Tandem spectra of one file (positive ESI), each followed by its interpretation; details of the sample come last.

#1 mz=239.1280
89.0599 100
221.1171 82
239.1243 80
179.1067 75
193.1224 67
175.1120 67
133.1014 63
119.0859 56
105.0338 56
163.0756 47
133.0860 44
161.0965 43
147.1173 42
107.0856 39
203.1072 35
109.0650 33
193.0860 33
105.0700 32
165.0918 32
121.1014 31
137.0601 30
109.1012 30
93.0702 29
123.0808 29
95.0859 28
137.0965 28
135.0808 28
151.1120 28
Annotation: Unknown. RT = 13.9 min

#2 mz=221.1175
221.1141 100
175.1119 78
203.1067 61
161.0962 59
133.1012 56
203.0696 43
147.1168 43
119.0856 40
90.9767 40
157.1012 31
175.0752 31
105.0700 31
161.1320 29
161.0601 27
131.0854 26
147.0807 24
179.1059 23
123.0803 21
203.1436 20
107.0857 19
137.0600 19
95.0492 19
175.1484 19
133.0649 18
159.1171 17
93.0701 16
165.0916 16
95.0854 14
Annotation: Unassigned. RT = 14.0 min

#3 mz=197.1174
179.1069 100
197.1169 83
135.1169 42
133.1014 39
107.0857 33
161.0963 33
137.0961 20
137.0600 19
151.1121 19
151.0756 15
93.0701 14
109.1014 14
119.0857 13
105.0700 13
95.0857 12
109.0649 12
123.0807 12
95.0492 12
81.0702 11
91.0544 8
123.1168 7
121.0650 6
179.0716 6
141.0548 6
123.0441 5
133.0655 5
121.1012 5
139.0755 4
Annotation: Putatively Loliolide (C11H16O3, [M+H]+): CC1(C)CC(O)CC2(C)OC(=O)C=C12. (Benzofurans). RT = 14.0 min.
Peak assignments: 197.1169 = C11H17O3+ (precursor); 179.1069 = C11H15O2+ (loss of H2O); 161.0963 = C11H13O+ (loss of 2 H2O); 151.1121 = C10H15O+ (loss of CH2O2); 151.0756 = C9H11O2+ (loss of C2H6O); 137.0961 = C9H13O+ (loss of C2H4O2); 137.0600 = C8H9O2+ (loss of C3H8O); 135.1169 = C10H15+ (loss of CH2O3); 133.1014 = C10H13+ (loss of CH2O2 + H2O); 123.1168 = C9H15+ (loss of C2H2O3); 123.0807 = C8H11O+ (loss of C3H6O2); 123.0441 = C7H7O2+ (loss of C4H10O); 121.0650 = C8H9O+ (loss of C3H8O2); 119.0857 = C9H11+ (loss of C2H6O3); 109.1014 = C8H13+ (loss of C3H4O3); 109.0649 = C7H9O+ (loss of C4H8O2); 107.0857 = C8H11+ (loss of C3H6O3); 105.0700 = C8H9+ (loss of C3H8O3); 95.0857 = C7H11+; 95.0492 = C6H7O+; 93.0701 = C7H9+; 91.0544 = C7H7+; 81.0702 = C6H9+

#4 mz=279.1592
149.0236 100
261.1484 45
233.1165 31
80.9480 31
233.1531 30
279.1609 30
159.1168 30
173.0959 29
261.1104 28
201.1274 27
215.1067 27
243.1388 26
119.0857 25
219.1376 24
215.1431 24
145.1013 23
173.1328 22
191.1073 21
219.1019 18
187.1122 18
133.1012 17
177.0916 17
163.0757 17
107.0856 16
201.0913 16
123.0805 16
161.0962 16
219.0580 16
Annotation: Likely formula C16H22O4 ([M+H]+, ion C16H23O4+). (p = 0.92). RT = 14.2 min.
Peak assignments: 279.1609 = C16H23O4+ (precursor); 261.1484 = C16H21O3+ (loss of H2O); 243.1388 = C16H19O2+ (loss of 2 H2O); 233.1531 = C15H21O2+ (loss of CH2O2); 233.1165 = C14H17O3+ (loss of C2H6O); 219.1376 = C14H19O2+ (loss of C2H4O2); 219.1019 = C13H15O3+ (loss of C3H8O); 215.1431 = C15H19O+ (loss of CH2O2 + H2O); 215.1067 = C14H15O2+ (loss of C2H8O2); 201.1274 = C14H17O+ (loss of C2H6O3); 201.0913 = C13H13O2+ (loss of C3H10O2); 191.1073 = C12H15O2+ (loss of C4H8O2); 187.1122 = C13H15O+ (loss of C3H8O3); 177.0916 = C11H13O2+; 173.1328 = C13H17+; 173.0959 = C12H13O+; 163.0757 = C10H11O2+; 161.0962 = C11H13O+; 159.1168 = C12H15+; 149.0236 = C8H5O3+; 145.1013 = C11H13+; 133.1012 = C10H13+; 123.0805 = C8H11O+; 119.0857 = C9H11+; 107.0856 = C8H11+
Candidates for C16H22O4 [M+H]+, with the chance of each: Dibutyl phthalate, CCCCOC(=O)c1ccccc1C(=O)OCCCC, p=0.13; Cc1c(C)c(CCC(=O)O)c(C)c(C)c1CCC(=O)O, p=0.04; 2,2,3,3-tetrakis(prop-1-en-2-yl)butanedioic acid, C=C(C)C(C(=C)C)(C(=O)O)C(C(=C)C)(C(=C)C)C(=O)O, p=0.03; not listed, p=0.80

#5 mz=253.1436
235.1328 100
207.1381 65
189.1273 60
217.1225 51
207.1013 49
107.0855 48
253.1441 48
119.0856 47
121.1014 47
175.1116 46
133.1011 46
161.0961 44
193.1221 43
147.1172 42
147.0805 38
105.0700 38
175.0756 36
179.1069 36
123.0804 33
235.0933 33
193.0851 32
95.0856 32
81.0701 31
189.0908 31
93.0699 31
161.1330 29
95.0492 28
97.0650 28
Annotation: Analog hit: artemisinin | CC1CCC2C(C)C(=O)OC3OC4(C)CCC1C32OO4 | [M+H-H2O]+ | delta -12.0000 | -C. Ion formula C14H21O4+. The link is tentative. RT = 14.2 min.
Peak assignments: 253.1441 = C14H21O4+ (precursor); 235.1328 = C14H19O3+ (loss of H2O); 217.1225 = C14H17O2+ (loss of 2 H2O); 207.1381 = C13H19O2+ (loss of CH2O2); 207.1013 = C12H15O3+ (loss of C2H6O); 193.1221 = C12H17O2+ (loss of C2H4O2); 189.1273 = C13H17O+ (loss of CH2O2 + H2O); 189.0908 = C12H13O2+ (loss of C2H8O2); 179.1069 = C11H15O2+ (loss of C3H6O2); 175.1116 = C12H15O+ (loss of C2H6O3); 161.1330 = C12H17+ (loss of C2H4O4); 161.0961 = C11H13O+ (loss of C3H8O3); 147.1172 = C11H15+; 147.0805 = C10H11O+; 133.1011 = C10H13+; 123.0804 = C8H11O+; 121.1014 = C9H13+; 119.0856 = C9H11+; 107.0855 = C8H11+; 105.0700 = C8H9+; 97.0650 = C6H9O+; 95.0856 = C7H11+; 95.0492 = C6H7O+; 93.0699 = C7H9+; 81.0701 = C6H9+

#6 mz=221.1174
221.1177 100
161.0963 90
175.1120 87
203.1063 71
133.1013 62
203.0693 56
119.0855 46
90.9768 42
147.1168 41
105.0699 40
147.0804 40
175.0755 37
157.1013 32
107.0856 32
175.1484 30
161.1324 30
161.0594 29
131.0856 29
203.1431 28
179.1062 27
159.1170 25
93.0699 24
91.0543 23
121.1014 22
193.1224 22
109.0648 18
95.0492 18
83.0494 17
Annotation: Composition C13H17O3+; not identified further. (p = 1.00). RT = 14.2 min.
Peak assignments: 221.1177 = C13H17O3+ (precursor); 203.1063 = C13H15O2+ (loss of H2O); 193.1224 = C12H17O2+ (loss of CO); 179.1062 = C11H15O2+ (loss of C2H2O); 175.1120 = C12H15O+ (loss of CH2O2); 175.0755 = C11H11O2+ (loss of C2H6O); 161.0963 = C11H13O+ (loss of C2H4O2); 161.0594 = C10H9O2+ (loss of C3H8O); 159.1170 = C12H15+ (loss of CH2O3); 157.1013 = C12H13+ (loss of CH2O2 + H2O); 147.1168 = C11H15+ (loss of C2H2O3); 147.0804 = C10H11O+ (loss of C3H6O2); 133.1013 = C10H13+ (loss of C3H4O3); 131.0856 = C10H11+ (loss of C3H6O3); 121.1014 = C9H13+; 119.0855 = C9H11+; 109.0648 = C7H9O+; 107.0856 = C8H11+; 105.0699 = C8H9+; 95.0492 = C6H7O+; 93.0699 = C7H9+; 91.0543 = C7H7+; 83.0494 = C5H7O+

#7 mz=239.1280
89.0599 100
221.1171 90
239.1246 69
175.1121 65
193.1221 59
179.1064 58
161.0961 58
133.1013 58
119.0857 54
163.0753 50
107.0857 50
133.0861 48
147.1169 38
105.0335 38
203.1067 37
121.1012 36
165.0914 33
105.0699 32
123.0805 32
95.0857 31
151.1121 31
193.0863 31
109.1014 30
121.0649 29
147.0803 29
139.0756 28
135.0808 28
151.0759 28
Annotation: No annotation. RT = 14.2 min

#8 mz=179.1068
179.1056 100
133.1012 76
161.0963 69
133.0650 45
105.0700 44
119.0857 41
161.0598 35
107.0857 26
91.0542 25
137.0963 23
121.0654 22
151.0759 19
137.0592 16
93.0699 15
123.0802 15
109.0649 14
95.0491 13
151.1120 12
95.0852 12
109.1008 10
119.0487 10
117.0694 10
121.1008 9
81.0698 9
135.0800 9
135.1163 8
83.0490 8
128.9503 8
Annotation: Composition C11H15O2+; not identified further. (p = 1.00). RT = 14.3 min.
Peak assignments: 179.1056 = C11H15O2+ (precursor); 161.0963 = C11H13O+ (loss of H2O); 151.1120 = C10H15O+ (loss of CO); 151.0759 = C9H11O2+ (loss of C2H4); 137.0963 = C9H13O+ (loss of C2H2O); 137.0592 = C8H9O2+ (loss of C3H6); 135.1163 = C10H15+ (loss of CO2); 135.0800 = C9H11O+ (loss of C2H4O); 133.1012 = C10H13+ (loss of CH2O2); 133.0650 = C9H9O+ (loss of C2H6O); 123.0802 = C8H11O+ (loss of C3H4O); 121.1008 = C9H13+ (loss of C2H2O2); 121.0654 = C8H9O+ (loss of C3H6O); 119.0857 = C9H11+ (loss of C2H4O2); 119.0487 = C8H7O+ (loss of C3H8O); 117.0694 = C9H9+ (loss of C2H6O2); 109.1008 = C8H13+ (loss of C3H2O2); 109.0649 = C7H9O+ (loss of C4H6O); 107.0857 = C8H11+ (loss of C3H4O2); 105.0700 = C8H9+ (loss of C3H6O2); 95.0852 = C7H11+ (loss of C4H4O2); 95.0491 = C6H7O+ (loss of C5H8O); 93.0699 = C7H9+ (loss of C4H6O2); 91.0542 = C7H7+ (loss of C4H8O2); 83.0490 = C5H7O+ (loss of C6H8O); 81.0698 = C6H9+ (loss of C5H6O2)

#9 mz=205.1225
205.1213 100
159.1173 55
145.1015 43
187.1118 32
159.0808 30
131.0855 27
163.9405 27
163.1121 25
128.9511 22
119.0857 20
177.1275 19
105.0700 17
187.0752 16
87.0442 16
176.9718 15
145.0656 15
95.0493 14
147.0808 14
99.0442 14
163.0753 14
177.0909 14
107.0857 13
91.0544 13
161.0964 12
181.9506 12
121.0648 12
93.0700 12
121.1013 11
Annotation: Composition C13H17O2+; not identified further. (p = 0.99). RT = 14.3 min.
Peak assignments: 205.1213 = C13H17O2+ (precursor); 187.1118 = C13H15O+ (loss of H2O); 177.1275 = C12H17O+ (loss of CO); 177.0909 = C11H13O2+ (loss of C2H4); 163.1121 = C11H15O+ (loss of C2H2O); 163.0753 = C10H11O2+ (loss of C3H6); 161.0964 = C11H13O+ (loss of C2H4O); 159.1173 = C12H15+ (loss of CH2O2); 159.0808 = C11H11O+ (loss of C2H6O); 147.0808 = C10H11O+ (loss of C3H6O); 145.1015 = C11H13+ (loss of C2H4O2); 145.0656 = C10H9O+ (loss of C3H8O); 131.0855 = C10H11+ (loss of C3H6O2); 121.1013 = C9H13+ (loss of C4H4O2); 121.0648 = C8H9O+ (loss of C5H8O); 119.0857 = C9H11+ (loss of C4H6O2); 107.0857 = C8H11+ (loss of C5H6O2); 105.0700 = C8H9+; 99.0442 = C5H7O2+; 95.0493 = C6H7O+; 93.0700 = C7H9+; 91.0544 = C7H7+; 87.0442 = C4H7O2+

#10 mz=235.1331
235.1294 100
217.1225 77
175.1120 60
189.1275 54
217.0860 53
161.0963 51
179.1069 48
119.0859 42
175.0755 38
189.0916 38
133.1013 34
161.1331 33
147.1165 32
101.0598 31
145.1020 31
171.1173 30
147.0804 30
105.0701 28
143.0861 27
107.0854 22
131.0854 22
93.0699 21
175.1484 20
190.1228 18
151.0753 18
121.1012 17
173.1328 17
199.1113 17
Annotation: Level 3: related to the [M+H]+ ion of Damsin, C=C1C(=O)OC2C1CCC(C)C1CCC(=O)C12C, with -CH2 (-14.0157 Da). That gives C14H18O3 ([M+H]+). The formula is firmer than the structure. RT = 14.4 min.
Peak assignments: 217.1225 = C14H17O2+ (loss of H2O); 199.1113 = C14H15O+ (loss of 2 H2O); 189.1275 = C13H17O+ (loss of CH2O2); 189.0916 = C12H13O2+ (loss of C2H6O); 175.1120 = C12H15O+ (loss of C2H4O2); 175.0755 = C11H11O2+ (loss of C3H8O); 173.1328 = C13H17+ (loss of CH2O3); 171.1173 = C13H15+ (loss of CH2O2 + H2O); 161.1331 = C12H17+ (loss of C2H2O3); 161.0963 = C11H13O+ (loss of C3H6O2); 147.1165 = C11H15+ (loss of C3H4O3); 147.0804 = C10H11O+ (loss of C4H8O2); 145.1020 = C11H13+ (loss of C3H6O3); 143.0861 = C11H11+ (loss of C3H8O3); 133.1013 = C10H13+; 131.0854 = C10H11+; 121.1012 = C9H13+; 119.0859 = C9H11+; 107.0854 = C8H11+; 105.0701 = C8H9+; 93.0699 = C7H9+

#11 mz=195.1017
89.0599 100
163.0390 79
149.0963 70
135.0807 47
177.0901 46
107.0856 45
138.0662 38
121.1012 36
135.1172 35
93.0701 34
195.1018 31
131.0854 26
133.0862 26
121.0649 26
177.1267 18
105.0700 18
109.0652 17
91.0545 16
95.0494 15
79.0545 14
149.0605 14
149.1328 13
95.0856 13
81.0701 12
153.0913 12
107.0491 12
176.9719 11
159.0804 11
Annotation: Likely formula C11H14O3 ([M+H]+, ion C11H15O3+). (p = 0.93). RT = 14.4 min.
Peak assignments: 195.1018 = C11H15O3+ (precursor); 159.0804 = C11H11O+ (loss of 2 H2O); 153.0913 = C9H13O2+ (loss of C2H2O); 149.0963 = C10H13O+ (loss of CH2O2); 149.0605 = C9H9O2+ (loss of C2H6O); 135.0807 = C9H11O+ (loss of C2H4O2); 131.0854 = C10H11+ (loss of CH2O2 + H2O); 121.1012 = C9H13+ (loss of C2H2O3); 121.0649 = C8H9O+ (loss of C3H6O2); 109.0652 = C7H9O+ (loss of C4H6O2); 107.0856 = C8H11+ (loss of C3H4O3); 107.0491 = C7H7O+ (loss of C4H8O2); 105.0700 = C8H9+ (loss of C3H6O3); 95.0856 = C7H11+; 95.0494 = C6H7O+; 93.0701 = C7H9+; 91.0545 = C7H7+; 81.0701 = C6H9+; 79.0545 = C6H7+

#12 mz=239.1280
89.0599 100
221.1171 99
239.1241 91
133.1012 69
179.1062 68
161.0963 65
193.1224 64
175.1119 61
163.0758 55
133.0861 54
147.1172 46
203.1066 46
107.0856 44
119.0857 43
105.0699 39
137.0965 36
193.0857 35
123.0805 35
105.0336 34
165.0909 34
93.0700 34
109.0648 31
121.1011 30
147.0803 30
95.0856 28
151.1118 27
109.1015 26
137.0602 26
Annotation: No annotation. RT = 14.8 min

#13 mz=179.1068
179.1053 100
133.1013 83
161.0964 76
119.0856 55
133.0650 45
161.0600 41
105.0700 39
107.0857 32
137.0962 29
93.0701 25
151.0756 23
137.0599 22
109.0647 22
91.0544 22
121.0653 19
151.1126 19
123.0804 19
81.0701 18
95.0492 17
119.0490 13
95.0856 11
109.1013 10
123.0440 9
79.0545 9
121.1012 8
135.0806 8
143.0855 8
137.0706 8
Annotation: Unknown. RT = 14.9 min

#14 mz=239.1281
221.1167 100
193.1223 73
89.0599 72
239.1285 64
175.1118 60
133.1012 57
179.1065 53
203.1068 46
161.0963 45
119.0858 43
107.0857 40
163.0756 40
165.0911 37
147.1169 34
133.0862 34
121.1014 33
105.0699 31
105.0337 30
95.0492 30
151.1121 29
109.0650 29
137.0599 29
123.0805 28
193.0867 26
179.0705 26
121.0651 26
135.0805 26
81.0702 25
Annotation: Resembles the [M+H-H2O]+ spectrum of artemisinin (CC1CCC2C(C)C(=O)OC3OC4(C)CCC1C32OO4, m/z 265.1434); the precursor differs by -C2H2. That gives C13H19O4+. Treat the relationship as a lead only. RT = 15.0 min.
Peak assignments: 239.1285 = C13H19O4+ (precursor); 221.1167 = C13H17O3+ (loss of H2O); 203.1068 = C13H15O2+ (loss of 2 H2O); 193.1223 = C12H17O2+ (loss of CH2O2); 179.1065 = C11H15O2+ (loss of C2H4O2); 175.1118 = C12H15O+ (loss of CH2O2 + H2O); 165.0911 = C10H13O2+ (loss of C3H6O2); 163.0756 = C10H11O2+ (loss of C3H8O2); 161.0963 = C11H13O+ (loss of C2H6O3); 151.1121 = C10H15O+ (loss of C3H4O3); 147.1169 = C11H15+ (loss of C2H4O4); 135.0805 = C9H11O+; 133.1012 = C10H13+; 123.0805 = C8H11O+; 121.1014 = C9H13+; 121.0651 = C8H9O+; 119.0858 = C9H11+; 109.0650 = C7H9O+; 107.0857 = C8H11+; 105.0699 = C8H9+; 95.0492 = C6H7O+; 81.0702 = C6H9+

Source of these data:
Source given for the study: environmental samples
Mass spectrometer: Q Exactive
Study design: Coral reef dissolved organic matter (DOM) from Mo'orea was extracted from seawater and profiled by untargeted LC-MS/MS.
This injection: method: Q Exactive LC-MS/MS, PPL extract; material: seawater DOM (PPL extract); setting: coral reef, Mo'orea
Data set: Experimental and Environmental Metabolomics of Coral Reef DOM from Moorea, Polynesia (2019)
